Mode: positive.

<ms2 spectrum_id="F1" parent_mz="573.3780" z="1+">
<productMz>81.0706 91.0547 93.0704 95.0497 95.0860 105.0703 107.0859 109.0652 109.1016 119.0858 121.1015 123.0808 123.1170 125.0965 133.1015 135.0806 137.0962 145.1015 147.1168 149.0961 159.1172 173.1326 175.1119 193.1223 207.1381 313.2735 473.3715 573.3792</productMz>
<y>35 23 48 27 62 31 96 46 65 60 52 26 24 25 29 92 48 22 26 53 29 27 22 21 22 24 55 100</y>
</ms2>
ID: Level 3: related to the [M+H-H2O]+ ion of alisol A 24-acetate, CC(=O)OC(C(O)CC(C)C1=C2CC(O)C3C4(C)CCC(=O)C(C)(C)C4CCC3(C)C2(C)CC1)C(C)(C)O, with +C2H2O2 (+58.0055 Da). That gives C34H53O7+. The scaffold is a hypothesis. RT 11.2 min.
Peaks: m/z 573.3792 precursor | m/z 207.1381 C13H19O2+ | m/z 193.1223 C12H17O2+ | m/z 173.1326 C13H17+ | m/z 159.1172 C12H15+ | m/z 149.0961 C10H13O+ | m/z 147.1168 C11H15+ | m/z 145.1015 C11H13+ | m/z 137.0962 C9H13O+ | m/z 135.0806 C9H11O+ | m/z 133.1015 C10H13+ | m/z 125.0965 C8H13O+ | m/z 123.1170 C9H15+ | m/z 123.0808 C8H11O+ | m/z 121.1015 C9H13+ | m/z 119.0858 C9H11+ | m/z 109.1016 C8H13+ | m/z 109.0652 C7H9O+ | m/z 107.0859 C8H11+ | m/z 105.0703 C8H9+ | m/z 95.0860 C7H11+ | m/z 93.0704 C7H9+ | m/z 91.0547 C7H7+ | m/z 81.0706 C6H9+

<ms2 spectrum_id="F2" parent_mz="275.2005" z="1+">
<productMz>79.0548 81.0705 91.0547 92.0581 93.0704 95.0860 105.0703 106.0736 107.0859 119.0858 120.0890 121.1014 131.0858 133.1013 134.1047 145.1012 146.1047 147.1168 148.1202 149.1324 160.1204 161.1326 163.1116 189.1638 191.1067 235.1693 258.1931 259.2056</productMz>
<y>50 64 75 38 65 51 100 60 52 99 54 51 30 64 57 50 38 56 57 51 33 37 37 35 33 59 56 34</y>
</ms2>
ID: Composition C18H27O2+; not identified further. (p = 1.00). RT 10.8 min.
Peaks: m/z 235.1693 C15H23O2+ (C3H4 lost) | m/z 191.1067 C12H15O2+ (C6H12 lost) | m/z 189.1638 C14H21+ (C4H6O2 lost) | m/z 163.1116 C11H15O+ | m/z 161.1326 C12H17+ | m/z 149.1324 C11H17+ | m/z 147.1168 C11H15+ | m/z 145.1012 C11H13+ | m/z 133.1013 C10H13+ | m/z 131.0858 C10H11+ | m/z 121.1014 C9H13+ | m/z 119.0858 C9H11+ | m/z 107.0859 C8H11+ | m/z 105.0703 C8H9+ | m/z 95.0860 C7H11+ | m/z 93.0704 C7H9+ | m/z 91.0547 C7H7+ | m/z 81.0705 C6H9+ | m/z 79.0548 C6H7+

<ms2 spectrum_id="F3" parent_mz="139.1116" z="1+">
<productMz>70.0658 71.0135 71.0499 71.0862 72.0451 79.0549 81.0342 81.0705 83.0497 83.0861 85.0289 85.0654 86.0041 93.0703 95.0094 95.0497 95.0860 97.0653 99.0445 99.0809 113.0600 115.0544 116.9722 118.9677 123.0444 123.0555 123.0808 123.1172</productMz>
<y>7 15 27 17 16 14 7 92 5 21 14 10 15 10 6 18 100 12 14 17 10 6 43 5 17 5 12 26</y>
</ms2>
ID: Composition C9H15O+; not identified further. (p = 0.99). RT 11.6 min.
Peaks: m/z 123.0808 C8H11O+ (CH4 lost) | m/z 99.0809 C6H11O+ (C3H4 lost) | m/z 97.0653 C6H9O+ (C3H6 lost) | m/z 95.0860 C7H11+ (C2H4O lost) | m/z 95.0497 C6H7O+ (C3H8 lost) | m/z 93.0703 C7H9+ (C2H6O lost) | m/z 85.0654 C5H9O+ (C4H6 lost) | m/z 83.0861 C6H11+ (C3H4O lost) | m/z 83.0497 C5H7O+ (C4H8 lost) | m/z 81.0705 C6H9+ (C3H6O lost) | m/z 81.0342 C5H5O+ (C4H10 lost) | m/z 79.0549 C6H7+ (C3H8O lost) | m/z 71.0862 C5H11+ (C4H4O lost) | m/z 71.0499 C4H7O+ (C5H8 lost)

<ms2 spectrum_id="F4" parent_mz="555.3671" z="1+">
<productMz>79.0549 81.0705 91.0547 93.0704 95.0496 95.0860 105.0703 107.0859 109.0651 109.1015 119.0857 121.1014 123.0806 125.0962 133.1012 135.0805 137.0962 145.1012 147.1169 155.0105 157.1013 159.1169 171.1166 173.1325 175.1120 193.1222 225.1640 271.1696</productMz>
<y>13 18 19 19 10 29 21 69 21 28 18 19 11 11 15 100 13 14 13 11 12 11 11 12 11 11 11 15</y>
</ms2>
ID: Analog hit: Cucurbitacin IIb | CC(C)(O)CCC(=O)C(C)(O)C1C(O)CC2(C)C3CC=C4C(CC(O)C(O)C4(C)C)C3(C)C(=O)CC12C | [M+H-2H2O]+ | delta +70.0419 | +C4H6O. Ion formula C34H51O6+. The scaffold is a hypothesis. RT 11.1 min.
Peaks: m/z 271.1696 C18H23O2+ | m/z 193.1222 C12H17O2+ | m/z 175.1120 C12H15O+ | m/z 173.1325 C13H17+ | m/z 171.1166 C13H15+ | m/z 159.1169 C12H15+ | m/z 157.1013 C12H13+ | m/z 147.1169 C11H15+ | m/z 145.1012 C11H13+ | m/z 137.0962 C9H13O+ | m/z 135.0805 C9H11O+ | m/z 133.1012 C10H13+ | m/z 125.0962 C8H13O+ | m/z 123.0806 C8H11O+ | m/z 121.1014 C9H13+ | m/z 119.0857 C9H11+ | m/z 109.1015 C8H13+ | m/z 109.0651 C7H9O+ | m/z 107.0859 C8H11+ | m/z 105.0703 C8H9+ | m/z 95.0860 C7H11+ | m/z 95.0496 C6H7O+ | m/z 93.0704 C7H9+ | m/z 91.0547 C7H7+ | m/z 81.0705 C6H9+ | m/z 79.0549 C6H7+

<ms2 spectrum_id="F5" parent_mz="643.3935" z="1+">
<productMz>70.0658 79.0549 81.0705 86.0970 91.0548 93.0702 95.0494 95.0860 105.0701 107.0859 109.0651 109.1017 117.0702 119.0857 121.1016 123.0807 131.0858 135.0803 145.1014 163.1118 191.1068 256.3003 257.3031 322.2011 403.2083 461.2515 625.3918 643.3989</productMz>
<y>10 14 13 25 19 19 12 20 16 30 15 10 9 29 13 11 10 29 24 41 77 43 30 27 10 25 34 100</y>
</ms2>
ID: Composition C36H55N2O8+; not identified further. Class: Carboxylic acids and derivatives. (p = 0.97). RT 10.8 min.
Peaks: m/z 643.3989 precursor | m/z 403.2083 C18H31N2O8+ | m/z 322.2011 C18H28NO4+ | m/z 256.3003 C17H38N+ | m/z 191.1068 C12H15O2+ | m/z 163.1118 C11H15O+ | m/z 145.1014 C11H13+ | m/z 135.0803 C9H11O+ | m/z 131.0858 C10H11+ | m/z 123.0807 C8H11O+ | m/z 121.1016 C9H13+ | m/z 119.0857 C9H11+ | m/z 117.0702 C9H9+ | m/z 109.1017 C8H13+ | m/z 109.0651 C7H9O+ | m/z 107.0859 C8H11+ | m/z 105.0701 C8H9+ | m/z 95.0860 C7H11+ | m/z 95.0494 C6H7O+ | m/z 93.0702 C7H9+ | m/z 91.0548 C7H7+ | m/z 86.0970 C5H12N+ | m/z 81.0705 C6H9+ | m/z 79.0549 C6H7+ | m/z 70.0658 C4H8N+
Chance of each structure for C18H27NO4 [2M+H]+: CFA-L-isoleucine, CCC1C=C(C(=O)NC(C(=O)O)C(C)CC)C2CCC(=O)C2C1 18% | other 82%

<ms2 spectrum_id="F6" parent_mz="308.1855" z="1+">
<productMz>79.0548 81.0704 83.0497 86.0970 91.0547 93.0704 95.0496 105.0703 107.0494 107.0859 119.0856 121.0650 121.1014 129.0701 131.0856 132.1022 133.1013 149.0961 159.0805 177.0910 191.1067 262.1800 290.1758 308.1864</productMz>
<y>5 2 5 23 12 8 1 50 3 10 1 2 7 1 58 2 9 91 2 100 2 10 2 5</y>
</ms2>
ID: C17H25NO4, seen as [M+H]+. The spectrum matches C-7-methyl substituted CFA-Ile, CCC(C)C(NC(=O)C1=CC(C)CC2C(=O)CCC12)C(=O)O (MSI level 2). Stereochemistry is not determined. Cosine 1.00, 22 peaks. RT 10.3 min.
Peaks: m/z 308.1864 precursor | m/z 290.1758 C17H24NO3+ (H2O lost) | m/z 262.1800 C16H24NO2+ (CH2O2 lost) | m/z 191.1067 C12H15O2+ | m/z 177.0910 C11H13O2+ | m/z 159.0805 C11H11O+ | m/z 149.0961 C10H13O+ | m/z 133.1013 C10H13+ | m/z 132.1022 C6H14NO2+ | m/z 131.0856 C10H11+ | m/z 129.0701 C10H9+ | m/z 121.1014 C9H13+ | m/z 121.0650 C8H9O+ | m/z 119.0856 C9H11+ | m/z 107.0859 C8H11+ | m/z 107.0494 C7H7O+ | m/z 105.0703 C8H9+ | m/z 95.0496 C6H7O+ | m/z 93.0704 C7H9+ | m/z 91.0547 C7H7+ | m/z 86.0970 C5H12N+ | m/z 83.0497 C5H7O+ | m/z 81.0704 C6H9+ | m/z 79.0548 C6H7+

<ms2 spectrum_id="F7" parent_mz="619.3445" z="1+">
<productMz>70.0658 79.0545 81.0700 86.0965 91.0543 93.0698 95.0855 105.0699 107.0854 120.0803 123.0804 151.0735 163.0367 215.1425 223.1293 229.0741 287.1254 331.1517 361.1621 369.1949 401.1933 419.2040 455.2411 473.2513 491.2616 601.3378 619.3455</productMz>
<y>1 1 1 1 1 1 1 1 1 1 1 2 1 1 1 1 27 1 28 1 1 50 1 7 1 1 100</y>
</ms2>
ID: Ion C32H52NaO10+, likely [M+Na]+ of C32H52O10; structure open. (p = 0.90). RT 10.2 min.
Peaks: m/z 619.3455 precursor | m/z 473.2513 C25H38NaO7+ | m/z 419.2040 C21H32NaO7+ | m/z 361.1621 C18H26NaO6+ | m/z 287.1254 C15H20NaO4+ | m/z 151.0735 C7H12NaO2+

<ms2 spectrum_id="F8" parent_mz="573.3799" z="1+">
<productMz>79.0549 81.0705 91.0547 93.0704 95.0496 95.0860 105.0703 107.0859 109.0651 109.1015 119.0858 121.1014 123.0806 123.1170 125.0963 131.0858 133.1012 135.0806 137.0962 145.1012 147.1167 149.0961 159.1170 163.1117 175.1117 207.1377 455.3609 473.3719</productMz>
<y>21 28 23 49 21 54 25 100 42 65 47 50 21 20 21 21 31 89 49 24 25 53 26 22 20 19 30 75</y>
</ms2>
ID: Composition C34H53O7+; not identified further. (p = 0.99). RT 11.1 min.
Peaks: m/z 207.1377 C13H19O2+ | m/z 175.1117 C12H15O+ | m/z 163.1117 C11H15O+ | m/z 159.1170 C12H15+ | m/z 149.0961 C10H13O+ | m/z 147.1167 C11H15+ | m/z 145.1012 C11H13+ | m/z 137.0962 C9H13O+ | m/z 135.0806 C9H11O+ | m/z 133.1012 C10H13+ | m/z 131.0858 C10H11+ | m/z 125.0963 C8H13O+ | m/z 123.1170 C9H15+ | m/z 123.0806 C8H11O+ | m/z 121.1014 C9H13+ | m/z 119.0858 C9H11+ | m/z 109.1015 C8H13+ | m/z 109.0651 C7H9O+ | m/z 107.0859 C8H11+ | m/z 105.0703 C8H9+ | m/z 95.0860 C7H11+ | m/z 95.0496 C6H7O+ | m/z 93.0704 C7H9+ | m/z 91.0547 C7H7+ | m/z 81.0705 C6H9+ | m/z 79.0549 C6H7+

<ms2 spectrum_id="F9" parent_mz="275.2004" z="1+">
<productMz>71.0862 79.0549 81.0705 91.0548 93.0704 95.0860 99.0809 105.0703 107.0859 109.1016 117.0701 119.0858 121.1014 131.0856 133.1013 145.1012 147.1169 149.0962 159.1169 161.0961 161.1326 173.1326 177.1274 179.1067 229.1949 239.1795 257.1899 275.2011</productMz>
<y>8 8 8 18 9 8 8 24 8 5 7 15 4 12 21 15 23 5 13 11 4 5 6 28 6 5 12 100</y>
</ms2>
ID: Composition C18H27O2+; not identified further. Class: Fatty Acyls. May be an in-source fragment. (p = 1.00). RT 10.5 min.
Peaks: m/z 275.2011 precursor | m/z 257.1899 C18H25O+ (H2O lost) | m/z 239.1795 C18H23+ (2 H2O lost) | m/z 229.1949 C17H25+ (CH2O2 lost) | m/z 179.1067 C11H15O2+ (C7H12 lost) | m/z 177.1274 C12H17O+ (C6H10O lost) | m/z 173.1326 C13H17+ | m/z 161.1326 C12H17+ | m/z 161.0961 C11H13O+ | m/z 159.1169 C12H15+ | m/z 149.0962 C10H13O+ | m/z 147.1169 C11H15+ | m/z 145.1012 C11H13+ | m/z 133.1013 C10H13+ | m/z 131.0856 C10H11+ | m/z 121.1014 C9H13+ | m/z 119.0858 C9H11+ | m/z 117.0701 C9H9+ | m/z 109.1016 C8H13+ | m/z 107.0859 C8H11+ | m/z 105.0703 C8H9+ | m/z 99.0809 C6H11O+ | m/z 95.0860 C7H11+ | m/z 93.0704 C7H9+ | m/z 91.0548 C7H7+ | m/z 81.0705 C6H9+ | m/z 79.0549 C6H7+ | m/z 71.0862 C5H11+

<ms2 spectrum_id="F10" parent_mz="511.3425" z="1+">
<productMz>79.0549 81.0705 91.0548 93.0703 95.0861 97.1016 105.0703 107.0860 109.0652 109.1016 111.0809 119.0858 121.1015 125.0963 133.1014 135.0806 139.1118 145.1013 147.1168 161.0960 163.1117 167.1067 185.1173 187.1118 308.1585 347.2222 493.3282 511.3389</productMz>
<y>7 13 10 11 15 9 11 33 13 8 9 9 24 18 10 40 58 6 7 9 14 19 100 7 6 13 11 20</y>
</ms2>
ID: Composition C32H47O5+; not identified further. (p = 1.00). RT 10.9 min.
Peaks: m/z 511.3389 precursor | m/z 347.2222 C21H31O4+ | m/z 187.1118 C13H15O+ | m/z 185.1173 C10H17O3+ | m/z 167.1067 C10H15O2+ | m/z 163.1117 C11H15O+ | m/z 161.0960 C11H13O+ | m/z 147.1168 C11H15+ | m/z 145.1013 C11H13+ | m/z 139.1118 C9H15O+ | m/z 135.0806 C9H11O+ | m/z 133.1014 C10H13+ | m/z 125.0963 C8H13O+ | m/z 121.1015 C9H13+ | m/z 119.0858 C9H11+ | m/z 111.0809 C7H11O+ | m/z 109.1016 C8H13+ | m/z 109.0652 C7H9O+ | m/z 107.0860 C8H11+ | m/z 105.0703 C8H9+ | m/z 97.1016 C7H13+ | m/z 95.0861 C7H11+ | m/z 93.0703 C7H9+ | m/z 91.0548 C7H7+ | m/z 81.0705 C6H9+ | m/z 79.0549 C6H7+

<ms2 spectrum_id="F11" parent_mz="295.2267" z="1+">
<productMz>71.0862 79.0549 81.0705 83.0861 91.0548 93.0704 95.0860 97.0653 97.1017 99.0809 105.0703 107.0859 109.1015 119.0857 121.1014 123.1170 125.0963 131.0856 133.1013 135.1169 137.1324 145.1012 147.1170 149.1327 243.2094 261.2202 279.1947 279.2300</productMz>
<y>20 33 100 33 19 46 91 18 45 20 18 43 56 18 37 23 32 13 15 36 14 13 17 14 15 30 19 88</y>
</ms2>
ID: Composition C18H31O3+; not identified further. (p = 1.00). RT 11.3 min.
Peaks: m/z 149.1327 C11H17+ | m/z 147.1170 C11H15+ | m/z 145.1012 C11H13+ | m/z 137.1324 C10H17+ | m/z 135.1169 C10H15+ | m/z 133.1013 C10H13+ | m/z 131.0856 C10H11+ | m/z 125.0963 C8H13O+ | m/z 123.1170 C9H15+ | m/z 121.1014 C9H13+ | m/z 119.0857 C9H11+ | m/z 109.1015 C8H13+ | m/z 107.0859 C8H11+ | m/z 105.0703 C8H9+ | m/z 99.0809 C6H11O+ | m/z 97.1017 C7H13+ | m/z 97.0653 C6H9O+ | m/z 95.0860 C7H11+ | m/z 93.0704 C7H9+ | m/z 91.0548 C7H7+ | m/z 83.0861 C6H11+ | m/z 81.0705 C6H9+ | m/z 79.0549 C6H7+ | m/z 71.0862 C5H11+

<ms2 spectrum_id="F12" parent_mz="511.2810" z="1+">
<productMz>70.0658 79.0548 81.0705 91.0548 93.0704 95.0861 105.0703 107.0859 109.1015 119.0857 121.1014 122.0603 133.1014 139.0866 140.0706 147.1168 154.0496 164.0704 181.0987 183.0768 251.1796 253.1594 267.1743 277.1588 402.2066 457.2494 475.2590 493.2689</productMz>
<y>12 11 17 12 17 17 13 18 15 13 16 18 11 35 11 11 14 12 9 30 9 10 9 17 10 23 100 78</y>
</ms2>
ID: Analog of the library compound (CC(=O)C1C(C)CC2C1C=CC1C3CC=CC(=O)NCCC(O)c4[nH]c(O)c(c4O)C(=O)C=CC3CC12); mass difference +2.0157, +H2. Formula C29H38N2O6, [M+H]+. Suggests two more hydrogens (a reduced form). The scaffold is a hypothesis. RT 11.8 min.
Peaks: m/z 493.2689 C29H37N2O5+ (H2O lost) | m/z 475.2590 C29H35N2O4+ (2 H2O lost) | m/z 457.2494 C29H33N2O3+ (3 H2O lost) | m/z 402.2066 C26H28NO3+ | m/z 277.1588 C20H21O+ | m/z 267.1743 C19H23O+ | m/z 253.1594 C18H21O+ | m/z 251.1796 C19H23+ | m/z 183.0768 C8H11N2O3+ | m/z 164.0704 C9H10NO2+ | m/z 154.0496 C7H8NO3+ | m/z 147.1168 C11H15+ | m/z 140.0706 C7H10NO2+ | m/z 139.0866 C7H11N2O+ | m/z 133.1014 C10H13+ | m/z 122.0603 C7H8NO+ | m/z 121.1014 C9H13+ | m/z 119.0857 C9H11+ | m/z 109.1015 C8H13+ | m/z 107.0859 C8H11+ | m/z 105.0703 C8H9+ | m/z 95.0861 C7H11+ | m/z 93.0704 C7H9+ | m/z 91.0548 C7H7+ | m/z 81.0705 C6H9+ | m/z 79.0548 C6H7+ | m/z 70.0658 C4H8N+

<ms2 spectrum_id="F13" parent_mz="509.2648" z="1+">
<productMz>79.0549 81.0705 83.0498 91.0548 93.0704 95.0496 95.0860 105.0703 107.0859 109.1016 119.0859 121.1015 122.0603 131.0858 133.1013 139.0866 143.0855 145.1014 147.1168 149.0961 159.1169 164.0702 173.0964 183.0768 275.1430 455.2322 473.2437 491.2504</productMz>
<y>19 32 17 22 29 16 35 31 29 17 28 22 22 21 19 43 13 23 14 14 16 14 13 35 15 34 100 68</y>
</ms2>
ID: Ion C29H37N2O6+, likely [M+H]+ of C29H36N2O6; structure open. Class: Prenol lipids. (p = 0.94). RT 11.3 min.
Peaks: m/z 473.2437 C29H33N2O4+ (2 H2O lost) | m/z 455.2322 C29H31N2O3+ (3 H2O lost) | m/z 275.1430 C20H19O+ | m/z 183.0768 C8H11N2O3+ | m/z 173.0964 C12H13O+ | m/z 164.0702 C9H10NO2+ | m/z 159.1169 C12H15+ | m/z 149.0961 C10H13O+ | m/z 147.1168 C11H15+ | m/z 145.1014 C11H13+ | m/z 143.0855 C11H11+ | m/z 139.0866 C7H11N2O+ | m/z 133.1013 C10H13+ | m/z 131.0858 C10H11+ | m/z 122.0603 C7H8NO+ | m/z 121.1015 C9H13+ | m/z 119.0859 C9H11+ | m/z 109.1016 C8H13+ | m/z 107.0859 C8H11+ | m/z 105.0703 C8H9+ | m/z 95.0860 C7H11+ | m/z 95.0496 C6H7O+ | m/z 93.0704 C7H9+ | m/z 91.0548 C7H7+ | m/z 83.0498 C5H7O+ | m/z 81.0705 C6H9+ | m/z 79.0549 C6H7+

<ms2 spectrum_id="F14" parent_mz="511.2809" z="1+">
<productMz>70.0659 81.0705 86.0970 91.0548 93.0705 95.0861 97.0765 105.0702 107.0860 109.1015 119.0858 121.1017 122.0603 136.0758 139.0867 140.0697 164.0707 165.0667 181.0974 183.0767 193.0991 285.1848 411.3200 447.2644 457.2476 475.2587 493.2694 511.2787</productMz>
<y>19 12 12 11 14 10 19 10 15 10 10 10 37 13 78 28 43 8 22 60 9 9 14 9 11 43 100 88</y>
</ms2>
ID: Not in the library, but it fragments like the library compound (CC(=O)C1C(C)CC2C1C=CC1C3CC=CC(=O)NCCCc4[nH]c(O)c(c4O)C(=O)C=CC3CC12) offset by +18.0106 = +H2O. That gives C29H39N2O6+. The formula is firmer than the structure. RT 10.2 min.
Peaks: m/z 511.2787 precursor | m/z 493.2694 C29H37N2O5+ (H2O lost) | m/z 475.2587 C29H35N2O4+ (2 H2O lost) | m/z 457.2476 C26H35NO6+• | m/z 447.2644 C28H35N2O3+ (CH2O2 + H2O lost) | m/z 285.1848 C19H25O2+ | m/z 183.0767 C8H11N2O3+ | m/z 181.0974 C9H13N2O2+ | m/z 165.0667 C8H9N2O2+ | m/z 164.0707 C9H10NO2+ | m/z 139.0867 C7H11N2O+ | m/z 122.0603 C7H8NO+ | m/z 121.1017 C9H13+ | m/z 119.0858 C9H11+ | m/z 109.1015 C8H13+ | m/z 107.0860 C8H11+ | m/z 105.0702 C8H9+ | m/z 97.0765 C5H9N2+ | m/z 93.0705 C7H9+ | m/z 91.0548 C7H7+ | m/z 70.0659 C4H8N+

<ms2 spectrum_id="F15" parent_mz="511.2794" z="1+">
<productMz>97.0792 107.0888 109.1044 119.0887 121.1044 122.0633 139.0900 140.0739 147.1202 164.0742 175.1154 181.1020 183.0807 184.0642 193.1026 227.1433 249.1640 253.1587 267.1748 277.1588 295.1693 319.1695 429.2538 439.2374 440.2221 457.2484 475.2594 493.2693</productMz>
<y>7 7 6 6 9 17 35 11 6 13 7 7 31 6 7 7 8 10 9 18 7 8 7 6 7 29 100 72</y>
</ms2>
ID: Ion C29H39N2O6+, likely [M+H]+ of C29H38N2O6; structure open. (p = 1.00). RT 11.6 min.
Peaks: m/z 493.2693 C29H37N2O5+ (H2O lost) | m/z 475.2594 C29H35N2O4+ (2 H2O lost) | m/z 457.2484 C29H33N2O3+ (3 H2O lost) | m/z 440.2221 C29H30NO3+ (H9NO3 lost) | m/z 439.2374 C29H31N2O2+ (H8O4 lost) | m/z 429.2538 C28H33N2O2+ (CH6O4 lost) | m/z 319.1695 C22H23O2+ | m/z 295.1693 C20H23O2+ | m/z 277.1588 C20H21O+ | m/z 267.1748 C19H23O+ | m/z 253.1587 C18H21O+ | m/z 249.1640 C19H21+ | m/z 227.1433 C16H19O+ | m/z 183.0807 C13H11O+ | m/z 181.1020 C14H13+

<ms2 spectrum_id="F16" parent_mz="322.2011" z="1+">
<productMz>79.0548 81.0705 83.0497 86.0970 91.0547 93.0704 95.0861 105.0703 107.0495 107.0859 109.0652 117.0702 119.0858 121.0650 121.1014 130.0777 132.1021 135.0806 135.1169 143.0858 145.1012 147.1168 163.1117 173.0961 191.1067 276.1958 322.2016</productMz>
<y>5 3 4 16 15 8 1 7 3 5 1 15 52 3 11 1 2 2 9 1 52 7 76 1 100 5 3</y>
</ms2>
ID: Composition C18H28NO4+; not identified further. Class: Carboxylic acids and derivatives. (p = 1.00). RT 10.7 min.
Peaks: m/z 322.2016 precursor | m/z 276.1958 C17H26NO2+ (CH2O2 lost) | m/z 191.1067 C12H15O2+ | m/z 163.1117 C11H15O+ | m/z 147.1168 C11H15+ | m/z 145.1012 C11H13+ | m/z 135.1169 C10H15+ | m/z 121.1014 C9H13+ | m/z 119.0858 C9H11+ | m/z 117.0702 C9H9+ | m/z 107.0859 C8H11+ | m/z 105.0703 C8H9+ | m/z 93.0704 C7H9+ | m/z 91.0547 C7H7+ | m/z 86.0970 C5H12N+ | m/z 79.0548 C6H7+

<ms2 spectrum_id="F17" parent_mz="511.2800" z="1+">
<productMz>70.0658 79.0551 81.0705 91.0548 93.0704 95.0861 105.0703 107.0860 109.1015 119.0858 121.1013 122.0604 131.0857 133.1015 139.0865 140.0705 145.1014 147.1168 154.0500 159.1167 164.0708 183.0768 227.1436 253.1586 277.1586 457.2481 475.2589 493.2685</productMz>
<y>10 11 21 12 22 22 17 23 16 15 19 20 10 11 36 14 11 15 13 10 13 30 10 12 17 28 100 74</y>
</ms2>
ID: Ion C29H39N2O6+, likely [M+H]+ of C29H38N2O6; structure open. (p = 0.96). RT 11.9 min.
Peaks: m/z 475.2589 C29H35N2O4+ (2 H2O lost) | m/z 457.2481 C29H33N2O3+ (3 H2O lost) | m/z 277.1586 C20H21O+ | m/z 253.1586 C18H21O+ | m/z 227.1436 C16H19O+ | m/z 183.0768 C8H11N2O3+ | m/z 164.0708 C9H10NO2+ | m/z 159.1167 C12H15+ | m/z 154.0500 C7H8NO3+ | m/z 147.1168 C11H15+ | m/z 145.1014 C11H13+ | m/z 140.0705 C7H10NO2+ | m/z 139.0865 C7H11N2O+ | m/z 133.1015 C10H13+ | m/z 131.0857 C10H11+ | m/z 122.0604 C7H8NO+ | m/z 121.1013 C9H13+ | m/z 119.0858 C9H11+ | m/z 109.1015 C8H13+ | m/z 107.0860 C8H11+ | m/z 105.0703 C8H9+ | m/z 95.0861 C7H11+ | m/z 93.0704 C7H9+ | m/z 91.0548 C7H7+ | m/z 81.0705 C6H9+ | m/z 79.0551 C6H7+ | m/z 70.0658 C4H8N+

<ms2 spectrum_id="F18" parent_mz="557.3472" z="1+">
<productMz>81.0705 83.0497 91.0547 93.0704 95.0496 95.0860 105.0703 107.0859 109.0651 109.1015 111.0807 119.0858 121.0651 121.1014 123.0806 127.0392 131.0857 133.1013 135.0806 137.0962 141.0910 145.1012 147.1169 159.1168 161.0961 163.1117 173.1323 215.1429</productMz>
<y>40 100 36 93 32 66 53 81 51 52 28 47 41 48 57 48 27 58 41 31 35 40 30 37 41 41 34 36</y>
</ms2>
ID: Level 3: related to the [M+H]+ ion of Alisol C monoacetate, CC(=O)OC(CC(C)C1=C2CC(O)C3C4(C)CCC(=O)C(C)(C)C4CCC3(C)C2(C)CC1=O)C1OC1(C)C, with +CO (+27.9949 Da). Likely C33H48O7, observed as [M+H]+. The link is tentative. RT 10.9 min.
Peaks: m/z 215.1429 C15H19O+ | m/z 173.1323 C13H17+ | m/z 163.1117 C11H15O+ | m/z 161.0961 C11H13O+ | m/z 159.1168 C12H15+ | m/z 147.1169 C11H15+ | m/z 145.1012 C11H13+ | m/z 137.0962 C9H13O+ | m/z 135.0806 C9H11O+ | m/z 133.1013 C10H13+ | m/z 131.0857 C10H11+ | m/z 127.0392 C6H7O3+ | m/z 123.0806 C8H11O+ | m/z 121.1014 C9H13+ | m/z 121.0651 C8H9O+ | m/z 119.0858 C9H11+ | m/z 109.1015 C8H13+ | m/z 109.0651 C7H9O+ | m/z 107.0859 C8H11+ | m/z 105.0703 C8H9+ | m/z 95.0860 C7H11+ | m/z 95.0496 C6H7O+ | m/z 93.0704 C7H9+ | m/z 91.0547 C7H7+ | m/z 83.0497 C5H7O+ | m/z 81.0705 C6H9+

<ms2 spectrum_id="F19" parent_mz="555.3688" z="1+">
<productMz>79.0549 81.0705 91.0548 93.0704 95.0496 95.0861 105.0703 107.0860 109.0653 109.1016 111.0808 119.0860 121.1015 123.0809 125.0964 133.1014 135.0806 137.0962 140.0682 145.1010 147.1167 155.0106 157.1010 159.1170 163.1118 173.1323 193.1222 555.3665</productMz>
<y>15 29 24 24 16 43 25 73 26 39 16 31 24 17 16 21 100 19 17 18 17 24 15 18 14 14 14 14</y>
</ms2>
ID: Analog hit: Cucurbitacin IIb | CC(C)(O)CCC(=O)C(C)(O)C1C(O)CC2(C)C3CC=C4C(CC(O)C(O)C4(C)C)C3(C)C(=O)CC12C | [M+H-2H2O]+ | delta +70.0419 | +C4H6O. That gives C34H51O6+. The link is tentative. RT 11.1 min.
Peaks: m/z 555.3665 precursor | m/z 193.1222 C12H17O2+ | m/z 173.1323 C13H17+ | m/z 163.1118 C11H15O+ | m/z 159.1170 C12H15+ | m/z 157.1010 C12H13+ | m/z 147.1167 C11H15+ | m/z 145.1010 C11H13+ | m/z 137.0962 C9H13O+ | m/z 135.0806 C9H11O+ | m/z 133.1014 C10H13+ | m/z 125.0964 C8H13O+ | m/z 123.0809 C8H11O+ | m/z 121.1015 C9H13+ | m/z 119.0860 C9H11+ | m/z 111.0808 C7H11O+ | m/z 109.1016 C8H13+ | m/z 109.0653 C7H9O+ | m/z 107.0860 C8H11+ | m/z 105.0703 C8H9+ | m/z 95.0861 C7H11+ | m/z 95.0496 C6H7O+ | m/z 93.0704 C7H9+ | m/z 91.0548 C7H7+ | m/z 81.0705 C6H9+ | m/z 79.0549 C6H7+

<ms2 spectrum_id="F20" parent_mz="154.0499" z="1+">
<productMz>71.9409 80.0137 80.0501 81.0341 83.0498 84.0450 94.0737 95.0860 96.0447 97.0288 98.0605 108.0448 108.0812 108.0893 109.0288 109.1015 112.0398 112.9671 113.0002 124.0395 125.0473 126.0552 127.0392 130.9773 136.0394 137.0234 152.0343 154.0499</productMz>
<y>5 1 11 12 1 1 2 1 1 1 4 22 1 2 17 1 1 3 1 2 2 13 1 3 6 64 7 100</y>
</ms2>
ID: Composition C7H8NO3+; not identified further. (p = 1.00). RT 10.9 min.
Peaks: m/z 154.0499 precursor | m/z 137.0234 C7H5O3+ (NH3 lost) | m/z 136.0394 C7H6NO2+ (H2O lost) | m/z 126.0552 C6H8NO2+ (CO lost) | m/z 109.0288 C6H5O2+ (CH3NO lost) | m/z 108.0448 C6H6NO+ (CH2O2 lost) | m/z 98.0605 C5H8NO+ (C2O2 lost) | m/z 81.0341 C5H5O+ (C2H3NO2 lost) | m/z 80.0501 C5H6N+ (C2H2O3 lost)

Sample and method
Source: Streptomyces clavuligerus
Study design: Streptomyces clavuligerus wild type and strains overexpressing frr, rpsL or rpsL variants (K88E, L90K, R94G) were grown on solid media and extracted with methanol or ethyl acetate. Untargeted LC-MS/MS and molecular networking were used to find specialized metabolites, including ones from silent gene clusters.
Sample: genotype: wild type; strain: ATCC 27064
Dataset: Streptomyces clavuligerus Lab
